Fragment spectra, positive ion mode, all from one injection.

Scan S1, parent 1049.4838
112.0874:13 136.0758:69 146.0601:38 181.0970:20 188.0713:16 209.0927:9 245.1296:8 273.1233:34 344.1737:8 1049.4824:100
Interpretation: C52H65N12O12+; most likely C52H64N12O12 as [M+H]+. No structure assigned. Observed at 1.8 min.
Annotated peaks: 112.0874 C5H10N3+ | 136.0758 C8H10NO+ | 146.0601 C9H8NO+ | 181.0970 C9H13N2O2+ | 188.0713 C11H10NO2+ | 209.0927 C10H13N2O3+ | 245.1296 C14H17N2O2+ | 273.1233 C15H17N2O3+ | 1049.4824 C52H65N12O12+ precursor

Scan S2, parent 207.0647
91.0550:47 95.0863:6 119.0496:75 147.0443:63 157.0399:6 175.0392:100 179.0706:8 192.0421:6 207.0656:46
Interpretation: Composition C11H11O4+; not identified further. Class: Cinnamic acids and derivatives. Observed at 1.3 min.
Annotated peaks: 91.0550 C7H7+ | 119.0496 C8H7O+ loss of C3H4O3 | 147.0443 C9H7O2+ loss of C2H4O2 | 175.0392 C10H7O3+ loss of CH4O | 179.0706 C10H11O3+ loss of CO | 207.0656 C11H11O4+ precursor

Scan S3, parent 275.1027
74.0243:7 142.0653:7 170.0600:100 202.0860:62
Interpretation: C14H15N2O4+; most likely C14H14N2O4 as [M+H]+. No structure assigned. Class: Harmala alkaloids. Observed at 1.3 min.
Structure candidates for C14H14N2O4 [M+H]+, most likely first: COC(=O)C1NC(C(=O)O)Cc2c1[nH]c1ccccc21 (in silico): 19% | not listed: 81%
Annotated peaks: 74.0243 C2H4NO2+ | 142.0653 C10H8N+ | 170.0600 C11H8NO+ | 202.0860 C12H12NO2+ loss of C2H3NO2

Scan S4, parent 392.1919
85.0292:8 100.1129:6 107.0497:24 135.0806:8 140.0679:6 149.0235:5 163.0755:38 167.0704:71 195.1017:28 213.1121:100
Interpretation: Composition C17H30NO9+; not identified further. Class: Organooxygen compounds. Observed at 1.1 min.
Annotated peaks: 85.0292 C4H5O2+ | 107.0497 C7H7O+ | 135.0806 C9H11O+ | 149.0235 C8H5O3+ | 163.0755 C10H11O2+ | 167.0704 C9H11O3+ | 195.1017 C11H15O3+ | 213.1121 C11H17O4+

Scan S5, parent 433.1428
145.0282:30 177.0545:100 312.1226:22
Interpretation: C21H25N2O6S+; most likely C21H24N2O6S as [M+H]+. No structure assigned. Observed at 1.3 min.
Structure candidates for C21H24N2O6S [M+H]+, most likely first: COc1cc(C=CC(=O)NCC(SCC(N)C(=O)O)c2ccc(O)cc2)ccc1O (in silico): 12% | not listed: 88%
Annotated peaks: 145.0282 C9H5O2+ | 177.0545 C10H9O3+ | 312.1226 C18H18NO4+

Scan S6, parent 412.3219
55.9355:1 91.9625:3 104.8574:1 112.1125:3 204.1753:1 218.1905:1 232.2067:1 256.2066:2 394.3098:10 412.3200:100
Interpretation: Composition C27H42NO2+; not identified further. Observed at 2.4 min.
Annotated peaks: 112.1125 C7H14N+ | 204.1753 C14H22N+ | 218.1905 C15H24N+ | 232.2067 C16H26N+ | 256.2066 C18H26N+ | 394.3098 C27H40NO+ loss of H2O | 412.3200 C27H42NO2+ precursor

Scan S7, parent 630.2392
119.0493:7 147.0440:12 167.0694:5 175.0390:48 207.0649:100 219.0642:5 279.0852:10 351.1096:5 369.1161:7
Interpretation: C28H40NO15+; most likely C28H36O15 as [M+NH4]+. No structure assigned. Observed at 1.5 min.
Structure candidates for C28H36O15 [M+NH4]+, most likely first: COc1cc(C=CC(=O)OCC2OC(OC3OC=CC4(O)C(O)CC(C)(OC(C)=O)C34)C(O)C(O)C2O)cc(OC)c1O: 10% | not listed: 90%
Annotated peaks: 119.0493 C8H7O+ | 147.0440 C9H7O2+ | 175.0390 C10H7O3+ | 207.0649 C11H11O4+

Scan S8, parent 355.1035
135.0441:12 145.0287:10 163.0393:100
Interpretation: Composition C16H19O9+; not identified further. Class: Cinnamic acids and derivatives. Possibly formed in the source. Observed at 1.4 min.
Annotated peaks: 135.0441 C8H7O2+ | 145.0287 C9H5O2+ | 163.0393 C9H7O3+

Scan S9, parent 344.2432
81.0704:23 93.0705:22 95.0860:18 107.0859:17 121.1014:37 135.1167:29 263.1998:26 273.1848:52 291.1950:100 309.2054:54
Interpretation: C18H34NO5+; most likely C18H30O5 as [M+NH4]+. No structure assigned. Observed at 3.3 min.
Annotated peaks: 81.0704 C6H9+ | 93.0705 C7H9+ | 95.0860 C7H11+ | 107.0859 C8H11+ | 121.1014 C9H13+ | 135.1167 C10H15+ | 273.1848 C18H25O2+ loss of H9NO3 | 291.1950 C18H27O3+ loss of 2 H2O + NH3

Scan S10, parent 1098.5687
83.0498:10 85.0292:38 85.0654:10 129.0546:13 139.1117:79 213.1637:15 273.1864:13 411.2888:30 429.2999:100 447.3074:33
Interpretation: C51H88NO24+; most likely C51H84O24 as [M+NH4]+. No structure assigned. Class: Steroids and steroid derivatives. Observed at 2.0 min.
Structure candidates for C51H84O24 [M+NH4]+, most likely first: CC(CCC(=O)C(C)C1C(=O)CC2C3CC(O)C4(O)CC(OC5OC(CO)C(OC6OC(C)C(O)C(O)C6O)C(O)C5OC5OC(C)C(O)C(O)C5O)CCC4(C)C3CCC21C)COC1OC(CO)C(O)C(O)C1O: 39% | not listed: 61%
Annotated peaks: 83.0498 C5H7O+ | 85.0292 C4H5O2+ | 85.0654 C5H9O+ | 129.0546 C6H9O3+ | 139.1117 C9H15O+ | 213.1637 C16H21+ | 273.1864 C18H25O2+ | 411.2888 C27H39O3+ | 429.2999 C27H41O4+

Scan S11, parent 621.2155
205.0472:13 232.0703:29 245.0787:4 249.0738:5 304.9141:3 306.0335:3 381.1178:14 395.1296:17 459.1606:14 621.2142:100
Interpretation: C28H38NaO14+; most likely C28H38O14 as [M+Na]+. No structure assigned. Class: Lignan glycosides. Observed at 1.3 min.
Structure candidates for C28H38O14 [M+Na]+, most likely first: COc1cc(C=CCO)cc(OC)c1OC(CO)C(O)c1cc(OC)c(OC2OC(CO)C(O)C(O)C2O)c(OC)c1: 44% | COc1cc(C(O)C(COC2OC(CO)C(O)C(O)C2O)Oc2c(OC)cc(CC=CO)cc2OC)cc(OC)c1O: 4% | COc1cc(OC(CO)C(O)c2cc(OC)c(OC3OC(CO)C(O)C(O)C3O)c(OC)c2)c(OC)cc1C=CCO: 4% | not listed: 48%
Annotated peaks: 205.0472 C9H10NaO4+ | 232.0703 C11H13NaO4+• | 245.0787 C12H14NaO4+ | 249.0738 C11H14NaO5+ | 621.2142 C28H38NaO14+ precursor

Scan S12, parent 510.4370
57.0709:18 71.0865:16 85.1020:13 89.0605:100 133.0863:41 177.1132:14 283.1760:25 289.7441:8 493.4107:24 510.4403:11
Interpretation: C27H60NO7+; most likely C27H56O7 as [M+NH4]+. No structure assigned. Class: Organooxygen compounds. Observed at 6.3 min.
Structure candidates for C27H56O7 [M+NH4]+, most likely first: CCCCCCCCCCCCCCCOCCOCCOCCOCCOCCOCCO: 50% | not listed: 50%
Annotated peaks: 57.0709 C4H9+ | 71.0865 C5H11+ | 85.1020 C6H13+ | 283.1760 C12H27O7+ | 493.4107 C27H57O7+ loss of NH3 | 510.4403 C27H60NO7+ precursor

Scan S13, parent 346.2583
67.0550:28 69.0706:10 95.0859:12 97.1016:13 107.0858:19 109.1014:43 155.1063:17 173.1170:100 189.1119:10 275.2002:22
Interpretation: C18H36NO5+; most likely C18H32O5 as [M+NH4]+. No structure assigned. Class: Fatty Acyls. Observed at 2.5 min.
Annotated peaks: 67.0550 C5H7+ | 69.0706 C5H9+ | 95.0859 C7H11+ | 97.1016 C7H13+ | 107.0858 C8H11+ | 109.1014 C8H13+ | 155.1063 C9H15O2+ | 173.1170 C9H17O3+ | 189.1119 C9H17O4+ | 275.2002 C18H27O2+ loss of H9NO3

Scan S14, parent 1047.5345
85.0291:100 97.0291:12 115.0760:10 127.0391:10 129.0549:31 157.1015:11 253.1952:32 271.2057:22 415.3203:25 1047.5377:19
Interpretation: Composition C51H83O22+; not identified further. Class: Steroids and steroid derivatives. Observed at 2.2 min.
Annotated peaks: 85.0291 C4H5O2+ | 97.0291 C5H5O2+ | 115.0760 C6H11O2+ | 127.0391 C6H7O3+ | 129.0549 C6H9O3+ | 157.1015 C12H13+ | 253.1952 C19H25+ | 271.2057 C19H27O+ | 415.3203 C27H43O3+ | 1047.5377 C51H83O22+ precursor

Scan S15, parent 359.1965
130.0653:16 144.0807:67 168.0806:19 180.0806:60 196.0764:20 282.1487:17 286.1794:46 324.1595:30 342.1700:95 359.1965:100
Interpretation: Composition C20H27N2O4+; not identified further. Observed at 1.9 min.
Annotated peaks: 130.0653 C9H8N+ | 144.0807 C10H10N+ | 168.0806 C12H10N+ | 180.0806 C13H10N+ | 196.0764 C13H10NO+ | 282.1487 C18H20NO2+ loss of C2H7NO2 | 324.1595 C20H22NO3+ loss of H2O + NH3 | 342.1700 C20H24NO4+ loss of NH3 | 359.1965 C20H27N2O4+ precursor

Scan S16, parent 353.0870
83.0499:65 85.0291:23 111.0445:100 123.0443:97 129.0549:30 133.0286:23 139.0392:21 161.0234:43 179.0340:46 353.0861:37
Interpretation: C16H17O9+; most likely C16H16O9 as [M+H]+. No structure assigned. Observed at 0.9 min.
Structure candidates for C16H16O9 [M+H]+, most likely first: Chlorogenoquinone (Not validated), O=C(C=CC1=CC(=O)C(=O)C=C1)OC1CC(O)(C(=O)O)CC(O)C1O: 30% | not listed: 70%
Annotated peaks: 83.0499 C5H7O+ | 85.0291 C4H5O2+ | 111.0445 C6H7O2+ | 123.0443 C7H7O2+ | 129.0549 C6H9O3+ | 133.0286 C8H5O2+ | 139.0392 C7H7O3+ | 161.0234 C9H5O3+ | 179.0340 C9H7O4+ | 353.0861 C16H17O9+ precursor

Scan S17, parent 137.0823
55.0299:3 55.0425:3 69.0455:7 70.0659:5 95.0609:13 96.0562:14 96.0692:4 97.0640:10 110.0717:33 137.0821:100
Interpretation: Composition C6H9N4+; not identified further. Observed at 7.5 min.
Annotated peaks: 55.0299 C2H3N2+ loss of C4H6N2 | 69.0455 C3H5N2+ loss of C3H4N2 | 70.0659 C4H8N+ loss of C2HN3 | 95.0609 C5H7N2+ loss of CH2N2 | 96.0562 C4H6N3+ loss of C2H3N | 110.0717 C5H8N3+ loss of HCN | 137.0821 C6H9N4+ precursor

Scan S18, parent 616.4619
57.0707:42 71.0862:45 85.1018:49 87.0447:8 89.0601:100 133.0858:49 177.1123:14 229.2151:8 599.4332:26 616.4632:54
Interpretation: C30H66NO11+; most likely C30H62O11 as [M+NH4]+. No structure assigned. Class: Organooxygen compounds. Observed at 4.4 min.
Structure candidates for C30H62O11 [M+NH4]+, most likely first: CCCCCCCCCCOCCOCCOCCOCCOCCOCCOCCOCCOCCOCCO: 46% | not listed: 54%
Annotated peaks: 57.0707 C4H9+ | 71.0862 C5H11+ | 85.1018 C6H13+ | 87.0447 C4H7O2+ | 89.0601 C4H9O2+ | 133.0858 C6H13O3+ | 177.1123 C8H17O4+ | 616.4632 C30H66NO11+ precursor

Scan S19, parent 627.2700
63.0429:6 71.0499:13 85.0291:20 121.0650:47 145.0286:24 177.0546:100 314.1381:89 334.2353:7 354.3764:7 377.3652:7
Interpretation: Composition C36H39N2O8+; not identified further. Class: Phenols. Observed at 2.0 min.
Annotated peaks: 71.0499 C4H7O+ | 85.0291 C4H5O2+ | 121.0650 C8H9O+ | 145.0286 C9H5O2+ | 177.0546 C10H9O3+

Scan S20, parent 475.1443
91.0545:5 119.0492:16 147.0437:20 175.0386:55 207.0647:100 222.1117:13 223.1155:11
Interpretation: Composition C20H27O13+; not identified further. Observed at 1.2 min.
Annotated peaks: 91.0545 C7H7+ | 119.0492 C8H7O+ | 147.0437 C9H7O2+ | 175.0386 C10H7O3+ | 207.0647 C11H11O4+

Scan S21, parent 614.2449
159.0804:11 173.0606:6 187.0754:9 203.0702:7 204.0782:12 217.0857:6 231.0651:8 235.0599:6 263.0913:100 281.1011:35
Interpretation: C28H40NO14+; most likely C28H36O14 as [M+NH4]+. No structure assigned. Class: Lignan glycosides. Observed at 1.5 min.
Annotated peaks: 159.0804 C11H11O+ | 173.0606 C11H9O2+ | 187.0754 C12H11O2+ | 203.0702 C12H11O3+ | 204.0782 C12H12O3+• | 217.0857 C13H13O3+ | 231.0651 C13H11O4+ | 235.0599 C12H11O5+ | 263.0913 C14H15O5+

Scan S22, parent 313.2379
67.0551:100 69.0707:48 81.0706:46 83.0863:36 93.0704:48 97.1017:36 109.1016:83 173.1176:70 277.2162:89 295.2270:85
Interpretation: Composition C18H33O4+; not identified further. Observed at 2.7 min.
Annotated peaks: 67.0551 C5H7+ | 69.0707 C5H9+ | 81.0706 C6H9+ | 83.0863 C6H11+ | 93.0704 C7H9+ | 97.1017 C7H13+ | 109.1016 C8H13+ | 173.1176 C9H17O3+ | 277.2162 C18H29O2+ loss of 2 H2O | 295.2270 C18H31O3+ loss of H2O

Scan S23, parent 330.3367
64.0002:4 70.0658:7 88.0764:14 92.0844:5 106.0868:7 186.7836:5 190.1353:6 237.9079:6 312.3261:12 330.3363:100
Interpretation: Composition C20H44NO2+; not identified further. Observed at 4.6 min.
Structure candidates for C20H43NO2 [M+H]+, most likely first: 2-[hexadecyl(2-hydroxyethyl)amino]ethanol, CCCCCCCCCCCCCCCCN(CCO)CCO: 17% | not listed: 83%
Annotated peaks: 70.0658 C4H8N+ | 88.0764 C4H10NO+ | 106.0868 C4H12NO2+ | 312.3261 C20H42NO+ loss of H2O | 330.3363 C20H44NO2+ precursor

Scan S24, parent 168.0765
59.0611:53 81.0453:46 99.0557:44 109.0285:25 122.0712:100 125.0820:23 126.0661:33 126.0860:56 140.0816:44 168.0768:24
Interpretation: Composition C7H10N3O2+; not identified further. Observed at 8.2 min.
Annotated peaks: 59.0611 C2H7N2+ | 81.0453 C4H5N2+ loss of C3H5NO2 | 99.0557 C4H7N2O+ loss of C3H3NO | 109.0285 C6H5O2+ loss of CH5N3 | 122.0712 C6H8N3+ loss of CH2O2 | 126.0661 C5H8N3O+ loss of C2H2O | 140.0816 C6H10N3O+ loss of CO | 168.0768 C7H10N3O2+ precursor

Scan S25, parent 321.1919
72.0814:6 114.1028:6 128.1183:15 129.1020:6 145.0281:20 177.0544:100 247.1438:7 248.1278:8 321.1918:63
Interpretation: C16H25N4O3+; most likely C16H24N4O3 as [M+H]+. No structure assigned. Class: Cinnamic acids and derivatives. Observed at 1.1 min.
Structure candidates for C16H24N4O3 [M+H]+, most likely first: CN=C(N)NCCCCNC(=O)C=Cc1ccc(O)c(OC)c1 (in silico): 20% | not listed: 80%
Annotated peaks: 72.0814 C4H10N+ | 114.1028 C5H12N3+ | 128.1183 C6H14N3+ | 129.1020 C6H13N2O+ | 145.0281 C9H5O2+ | 177.0544 C10H9O3+ | 247.1438 C14H19N2O2+ loss of C2H6N2O | 248.1278 C14H18NO3+ loss of C2H7N3 | 321.1918 C16H25N4O3+ precursor

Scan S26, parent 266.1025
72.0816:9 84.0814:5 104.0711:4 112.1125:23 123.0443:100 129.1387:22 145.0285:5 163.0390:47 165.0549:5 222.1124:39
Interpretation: Best ion formula, uncertain: C13H16NO5+. Observed at 1.0 min.
Annotated peaks: 72.0816 C4H10N+ | 84.0814 C5H10N+ | 104.0711 C4H10NO2+ | 123.0443 C7H7O2+ | 145.0285 C9H5O2+ | 163.0390 C9H7O3+ | 165.0549 C9H9O3+ | 222.1124 C12H16NO3+ loss of CO2

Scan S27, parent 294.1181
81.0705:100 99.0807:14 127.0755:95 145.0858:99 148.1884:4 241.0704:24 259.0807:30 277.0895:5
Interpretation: C11H20NO8+; most likely C11H16O8 as [M+NH4]+. No structure assigned. Observed at 1.2 min.
Annotated peaks: 81.0705 C6H9+ | 99.0807 C6H11O+ | 127.0755 C7H11O2+ | 145.0858 C7H13O3+ | 241.0704 C11H13O6+ loss of 2 H2O + NH3

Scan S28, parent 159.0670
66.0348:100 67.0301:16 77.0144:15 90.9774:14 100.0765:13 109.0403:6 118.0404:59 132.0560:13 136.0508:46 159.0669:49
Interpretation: Composition C8H7N4+; not identified further. Possibly formed in the source. Observed at 8.3 min.
Annotated peaks: 66.0348 C4H4N+ loss of C4H3N3 | 67.0301 C3H3N2+ loss of C5H4N2 | 77.0144 C4HN2+ loss of C4H6N2 | 118.0404 C6H4N3+ loss of C2H3N | 132.0560 C7H6N3+ loss of HCN | 159.0669 C8H7N4+ precursor

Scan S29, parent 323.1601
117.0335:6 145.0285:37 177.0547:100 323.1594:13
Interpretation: C16H23N2O5+; most likely C16H22N2O5 as [M+H]+. No structure assigned. Class: Cinnamic acids and derivatives. Observed at 0.9 min.
Structure candidates for C16H22N2O5 [M+H]+, most likely first: Feruloyl lysine, COc1cc(C=CC(=O)NCCCCC(N)C(=O)O)ccc1O (in silico): 12% | COc1cc(C=CC(=O)NC(CCCCN)C(=O)O)ccc1O (in silico): 3% | not listed: 85%
Annotated peaks: 117.0335 C8H5O+ | 145.0285 C9H5O2+ | 177.0547 C10H9O3+ | 323.1594 C16H23N2O5+ precursor

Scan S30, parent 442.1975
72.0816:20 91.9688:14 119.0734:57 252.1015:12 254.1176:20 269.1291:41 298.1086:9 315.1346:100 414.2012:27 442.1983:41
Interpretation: C23H28N3O6+; most likely C23H27N3O6 as [M+H]+. No structure assigned. Class: Carboxylic acids and derivatives. Observed at 1.1 min.
Structure candidates for C23H27N3O6 [M+H]+, most likely first: CC(C)C1NC(=O)C(N)Cc2ccc(O)c(c2)Oc2ccc(cc2)CC(C(=O)O)NC1=O (in silico): 17% | not listed: 83%
Annotated peaks: 72.0816 C4H10N+ | 119.0734 C8H9N+• | 252.1015 C16H14NO2+ | 254.1176 C16H16NO2+ | 269.1291 C16H17N2O2+ | 298.1086 C17H16NO4+ | 315.1346 C17H19N2O4+ | 442.1983 C23H28N3O6+ precursor

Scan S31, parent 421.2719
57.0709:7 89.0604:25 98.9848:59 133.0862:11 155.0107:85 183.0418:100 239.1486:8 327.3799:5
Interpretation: Composition C21H42O6P+; not identified further. Another ion of the same compound would help confirm this. Observed at 5.5 min.
Annotated peaks: 57.0709 C4H9+ | 98.9848 H4O4P+ | 155.0107 C3H8O5P+ | 183.0418 C5H12O5P+

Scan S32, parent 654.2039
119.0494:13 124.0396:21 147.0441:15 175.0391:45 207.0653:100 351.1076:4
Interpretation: Best ion formula, uncertain: C29H36NO16+. Observed at 0.9 min.
Annotated peaks: 119.0494 C8H7O+ | 124.0396 C6H6NO2+ | 147.0441 C9H7O2+ | 175.0391 C10H7O3+ | 207.0653 C11H11O4+ | 351.1076 C17H19O8+

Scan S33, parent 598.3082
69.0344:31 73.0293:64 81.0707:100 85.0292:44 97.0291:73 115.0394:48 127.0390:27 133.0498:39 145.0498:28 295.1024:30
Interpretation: C26H48NO14+; most likely C26H44O14 as [M+NH4]+. No structure assigned. Class: Prenol lipids. Observed at 2.1 min.
Annotated peaks: 69.0344 C4H5O+ | 73.0293 C3H5O2+ | 81.0707 C6H9+ | 85.0292 C4H5O2+ | 97.0291 C5H5O2+ | 115.0394 C5H7O3+ | 127.0390 C6H7O3+ | 133.0498 C5H9O4+ | 145.0498 C6H9O4+ | 295.1024 C11H19O9+

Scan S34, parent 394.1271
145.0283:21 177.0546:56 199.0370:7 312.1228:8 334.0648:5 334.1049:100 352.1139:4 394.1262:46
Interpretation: C20H21NNaO6+; most likely C20H21NO6 as [M+Na]+. No structure assigned. Class: Cinnamic acids and derivatives. Observed at 2.1 min.
Structure candidates for C20H21NO6 [M+Na]+, most likely first: COc1cc(C=CC(=O)NCC(OC(C)=O)c2ccc(O)cc2)ccc1O (in silico): 21% | not listed: 79%
Annotated peaks: 145.0283 C9H5O2+ | 177.0546 C10H9O3+ | 199.0370 C10H8NaO3+ | 312.1228 C18H18NO4+ loss of C2H3NaO2 | 334.1049 C18H17NNaO4+ loss of C2H4O2 | 394.1262 C20H21NNaO6+ precursor

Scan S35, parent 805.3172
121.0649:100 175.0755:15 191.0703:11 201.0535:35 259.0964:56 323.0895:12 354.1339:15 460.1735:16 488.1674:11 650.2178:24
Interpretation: C42H49N2O14+; most likely C42H48N2O14 as [M+H]+. No structure assigned. Class: Lignan glycosides. Observed at 1.9 min.
Annotated peaks: 121.0649 C8H9O+ | 175.0755 C11H11O2+ | 191.0703 C11H11O3+ | 259.0964 C15H15O4+ | 354.1339 C20H20NO5+ | 460.1735 C24H28O9+• | 488.1674 C25H28O10+•

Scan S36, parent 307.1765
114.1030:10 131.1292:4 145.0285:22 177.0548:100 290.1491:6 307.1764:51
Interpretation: Feruloyl agmatine, C15H22N4O3, [M+H]+, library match (level 2). SMILES COc1cc(C=CC(=O)NCCCCN=C(N)N)ccc1O No standard was run, so an isomer is possible. Class: Phenylpropanoids and polyketides > Cinnamic acids and derivatives. Observed at 1.1 min.
Annotated peaks: 114.1030 C5H12N3+ (piece *CCCCN=C(N)N) | 131.1292 C5H15N4+ (piece *NCCCCN=C(N)N) | 145.0285 C9H5O2+ | 177.0548 C10H9O3+ feruloyl acylium | 307.1764 C15H23N4O3+ precursor

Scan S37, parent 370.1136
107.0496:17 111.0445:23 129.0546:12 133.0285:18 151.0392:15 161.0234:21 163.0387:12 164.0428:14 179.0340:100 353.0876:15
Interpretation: C16H20NO9+; most likely C16H16O9 as [M+NH4]+. No structure assigned. Observed at 1.1 min.
Structure candidates for C16H16O9 [M+NH4]+, most likely first: Chlorogenoquinone (Not validated), O=C(C=CC1=CC(=O)C(=O)C=C1)OC1CC(O)(C(=O)O)CC(O)C1O: 18% | not listed: 82%
Annotated peaks: 107.0496 C7H7O+ | 111.0445 C6H7O2+ | 129.0546 C6H9O3+ | 133.0285 C8H5O2+ | 151.0392 C8H7O3+ | 161.0234 C9H5O3+ | 163.0387 C9H7O3+ | 179.0340 C9H7O4+ | 353.0876 C16H17O9+ loss of NH3

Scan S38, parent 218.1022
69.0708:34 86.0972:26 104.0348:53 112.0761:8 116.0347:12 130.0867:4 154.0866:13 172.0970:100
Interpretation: C9H16NO5+; most likely C9H15NO5 as [M+H]+. No structure assigned. Class: Carboxylic acids and derivatives. Observed at 1.1 min.
Structure candidates for C9H15NO5 [M+H]+, most likely first: 2-[(2-carboxyacetyl)amino]-3-methylpentanoic acid, CCC(C)C(NC(=O)CC(=O)O)C(=O)O (in silico): 19% | not listed: 81%
Annotated peaks: 69.0708 C5H9+ | 86.0972 C5H12N+ | 104.0348 C3H6NO3+ | 112.0761 C6H10NO+ | 116.0347 C4H6NO3+ | 130.0867 C6H12NO2+ loss of C3H4O3 | 154.0866 C8H12NO2+ loss of CH2O2 + H2O | 172.0970 C8H14NO3+ loss of CH2O2

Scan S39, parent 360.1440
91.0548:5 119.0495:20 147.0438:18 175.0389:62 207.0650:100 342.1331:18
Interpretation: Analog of N-trans-Feruloyloctopamine (COc1cc(C=CC(=O)NCC(O)c2ccc(O)cc2)ccc1O); mass difference +30.0106, +CH2O. That gives C19H21NO6 ([M+H]+). The formula is firmer than the structure. Observed at 1.5 min.
Annotated peaks: 91.0548 C7H7+ | 119.0495 C8H7O+ | 147.0438 C9H7O2+ | 175.0389 C10H7O3+ | 207.0650 C11H11O4+ | 342.1331 C19H20NO5+ loss of H2O

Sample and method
Sample origin: Solanum tuberosum
MS platform: Orbitrap
Study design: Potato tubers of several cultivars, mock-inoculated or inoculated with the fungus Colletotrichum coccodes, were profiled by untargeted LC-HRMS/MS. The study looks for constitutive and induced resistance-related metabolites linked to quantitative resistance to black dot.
Material: tuber skin (periderm)
Extract: methanol with 1% acetic acid
